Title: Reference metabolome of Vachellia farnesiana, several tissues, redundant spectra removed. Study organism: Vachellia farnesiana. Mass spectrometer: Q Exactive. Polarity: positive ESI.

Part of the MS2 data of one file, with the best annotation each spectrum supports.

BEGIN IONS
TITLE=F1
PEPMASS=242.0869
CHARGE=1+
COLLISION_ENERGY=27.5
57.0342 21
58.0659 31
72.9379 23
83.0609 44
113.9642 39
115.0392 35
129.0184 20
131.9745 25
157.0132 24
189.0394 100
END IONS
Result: Ion formula C7H16NO8+; adduct and structure open. (p = 1.00).
Peaks:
189.0394 = C7H9O6+ loss of 2 H2O + NH3
157.0132 = C6H5O5+ loss of CH11NO3
129.0184 = C5H5O4+
115.0392 = C5H7O3+
57.0342 = C3H5O+

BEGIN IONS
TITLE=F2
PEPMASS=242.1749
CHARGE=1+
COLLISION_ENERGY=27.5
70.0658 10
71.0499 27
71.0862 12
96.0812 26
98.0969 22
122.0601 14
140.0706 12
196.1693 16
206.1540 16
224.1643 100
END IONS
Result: Likely formula C13H23NO3 ([M+H]+, ion C13H24NO3+). (p = 0.96).
Peaks:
224.1643 = C13H22NO2+ loss of H2O
206.1540 = C13H20NO+ loss of 2 H2O
196.1693 = C12H22NO+ loss of CH2O2
140.0706 = C7H10NO2+
122.0601 = C7H8NO+
98.0969 = C6H12N+
96.0812 = C6H10N+
71.0862 = C5H11+
71.0499 = C4H7O+
70.0658 = C4H8N+

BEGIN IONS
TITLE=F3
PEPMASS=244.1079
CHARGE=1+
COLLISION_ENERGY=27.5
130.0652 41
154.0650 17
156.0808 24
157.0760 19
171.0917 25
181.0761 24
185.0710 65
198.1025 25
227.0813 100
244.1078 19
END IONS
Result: Likely formula C13H13N3O2 ([M+H]+, ion C13H14N3O2+). Class: Indoles and derivatives. (p = 0.99).
Possible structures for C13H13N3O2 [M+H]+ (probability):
N#CCn1cc(CC(N)C(=O)O)c2ccccc21 (in silico): 0.13
other: 0.87
Peaks:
244.1078 = C13H14N3O2+ (precursor)
227.0813 = C13H11N2O2+ loss of NH3
198.1025 = C12H12N3+ loss of CH2O2
185.0710 = C11H9N2O+ loss of C2H5NO
181.0761 = C12H9N2+ loss of CH5NO2
171.0917 = C11H11N2+ loss of C2H3NO2
157.0760 = C10H9N2+ loss of C3H5NO2
156.0808 = C11H10N+ loss of C2H4N2O2
154.0650 = C11H8N+ loss of C2H6N2O2
130.0652 = C9H8N+

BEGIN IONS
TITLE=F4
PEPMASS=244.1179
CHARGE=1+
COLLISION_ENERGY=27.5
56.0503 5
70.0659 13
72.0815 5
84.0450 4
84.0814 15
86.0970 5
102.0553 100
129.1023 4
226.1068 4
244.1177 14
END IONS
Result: Ion formula C11H18NO5+; adduct and structure open. (p = 0.98).
Peaks:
244.1177 = C11H18NO5+ (precursor)
102.0553 = C4H8NO2+
86.0970 = C5H12N+
84.0814 = C5H10N+
84.0450 = C4H6NO+
72.0815 = C4H10N+
70.0659 = C4H8N+
56.0503 = C3H6N+

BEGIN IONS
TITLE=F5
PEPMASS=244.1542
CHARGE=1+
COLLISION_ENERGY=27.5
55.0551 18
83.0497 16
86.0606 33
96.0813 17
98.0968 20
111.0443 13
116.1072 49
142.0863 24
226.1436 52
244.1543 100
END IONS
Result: Ion formula C12H22NO4+; adduct and structure open. (p = 1.00).
Peaks:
244.1543 = C12H22NO4+ (precursor)
226.1436 = C12H20NO3+ loss of H2O
142.0863 = C7H12NO2+
116.1072 = C6H14NO+
111.0443 = C6H7O2+
98.0968 = C6H12N+
96.0813 = C6H10N+
86.0606 = C4H8NO+
83.0497 = C5H7O+
55.0551 = C4H7+

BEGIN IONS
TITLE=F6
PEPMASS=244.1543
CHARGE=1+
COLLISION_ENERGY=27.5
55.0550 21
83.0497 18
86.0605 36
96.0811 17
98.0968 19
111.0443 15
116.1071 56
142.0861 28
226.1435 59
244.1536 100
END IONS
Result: Ion formula C12H22NO4+; adduct and structure open. (p = 1.00).
Peaks:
244.1536 = C12H22NO4+ (precursor)
226.1435 = C12H20NO3+ loss of H2O
142.0861 = C7H12NO2+
116.1071 = C6H14NO+
111.0443 = C6H7O2+
98.0968 = C6H12N+
96.0811 = C6H10N+
86.0605 = C4H8NO+
83.0497 = C5H7O+
55.0550 = C4H7+

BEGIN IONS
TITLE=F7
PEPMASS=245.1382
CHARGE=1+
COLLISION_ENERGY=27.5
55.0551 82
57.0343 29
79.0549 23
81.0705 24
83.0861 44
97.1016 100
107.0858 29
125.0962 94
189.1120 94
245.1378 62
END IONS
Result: Ion formula C12H21O5+; adduct and structure open. (p = 1.00).
Peaks:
245.1378 = C12H21O5+ (precursor)
189.1120 = C9H17O4+ loss of C3H4O
125.0962 = C8H13O+
107.0858 = C8H11+
97.1016 = C7H13+
83.0861 = C6H11+
81.0705 = C6H9+
79.0549 = C6H7+
57.0343 = C3H5O+
55.0551 = C4H7+

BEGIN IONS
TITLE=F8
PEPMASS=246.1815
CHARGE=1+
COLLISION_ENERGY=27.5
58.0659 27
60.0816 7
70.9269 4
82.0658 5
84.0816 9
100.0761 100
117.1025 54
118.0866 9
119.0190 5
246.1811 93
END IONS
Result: Ion formula C11H24N3O3+; adduct and structure open. Class: Carboxylic acids and derivatives. (p = 1.00).
Possible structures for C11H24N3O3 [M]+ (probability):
C[N+](C)(C)CC(=O)NCCCCC(N)C(=O)O: 0.22
C[N+](C)(C)CC(=O)NC(CCCCN)C(=O)O (in silico): 0.12
other: 0.66
Peaks:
246.1811 = C11H24N3O3+ (precursor)
118.0866 = C5H12NO2+
117.1025 = C5H13N2O+
100.0761 = C5H10NO+
84.0816 = C5H10N+
82.0658 = C5H8N+
60.0816 = C3H10N+
58.0659 = C3H8N+

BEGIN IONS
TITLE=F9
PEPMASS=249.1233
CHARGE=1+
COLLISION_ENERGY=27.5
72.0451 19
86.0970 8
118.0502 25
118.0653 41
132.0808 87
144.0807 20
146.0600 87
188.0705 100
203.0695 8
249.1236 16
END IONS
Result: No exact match. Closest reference: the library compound, CC(NC(Cc1c[nH]c2ccccc12)C(=O)O)C(O)O ([M+H]+ 279.1339), shifted by -30.0106 (-CH2O). So [M+H]+ of C13H16N2O3. The formula is firmer than the structure.
Peaks:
249.1236 = C13H17N2O3+ (precursor)
188.0705 = C11H10NO2+ loss of C2H7NO
146.0600 = C9H8NO+
144.0807 = C10H10N+
132.0808 = C9H10N+
118.0653 = C8H8N+
118.0502 = C4H8NO3+
72.0451 = C3H6NO+

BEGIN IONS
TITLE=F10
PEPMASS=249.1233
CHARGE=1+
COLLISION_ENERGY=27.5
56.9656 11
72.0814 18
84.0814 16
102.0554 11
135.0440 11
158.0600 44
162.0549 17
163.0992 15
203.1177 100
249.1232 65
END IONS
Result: Likely formula C13H16N2O3 ([M+H]+, ion C13H17N2O3+). (p = 0.92).
Peaks:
249.1232 = C13H17N2O3+ (precursor)
203.1177 = C12H15N2O+ loss of CH2O2
163.0992 = C10H13NO+•
162.0549 = C9H8NO2+ loss of C4H9NO
158.0600 = C10H8NO+ loss of C3H9NO2
135.0440 = C8H7O2+
102.0554 = C4H8NO2+
84.0814 = C5H10N+
72.0814 = C4H10N+

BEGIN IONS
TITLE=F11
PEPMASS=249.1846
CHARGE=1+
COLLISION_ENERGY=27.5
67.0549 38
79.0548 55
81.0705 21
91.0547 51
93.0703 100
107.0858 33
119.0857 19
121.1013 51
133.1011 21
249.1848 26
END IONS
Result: Ion formula C16H25O2+; adduct and structure open. (p = 1.00).
Peaks:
249.1848 = C16H25O2+ (precursor)
133.1011 = C10H13+
121.1013 = C9H13+
119.0857 = C9H11+
107.0858 = C8H11+
93.0703 = C7H9+
91.0547 = C7H7+
81.0705 = C6H9+
79.0548 = C6H7+
67.0549 = C5H7+

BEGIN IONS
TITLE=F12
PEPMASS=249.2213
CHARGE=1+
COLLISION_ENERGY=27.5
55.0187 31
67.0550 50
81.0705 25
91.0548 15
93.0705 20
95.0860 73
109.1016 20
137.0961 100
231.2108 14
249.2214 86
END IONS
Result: Ion formula C17H29O+; adduct and structure open. (p = 0.99).
Peaks:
249.2214 = C17H29O+ (precursor)
231.2108 = C17H27+ loss of H2O
137.0961 = C9H13O+
109.1016 = C8H13+
95.0860 = C7H11+
93.0705 = C7H9+
91.0548 = C7H7+
81.0705 = C6H9+
67.0550 = C5H7+
55.0187 = C3H3O+
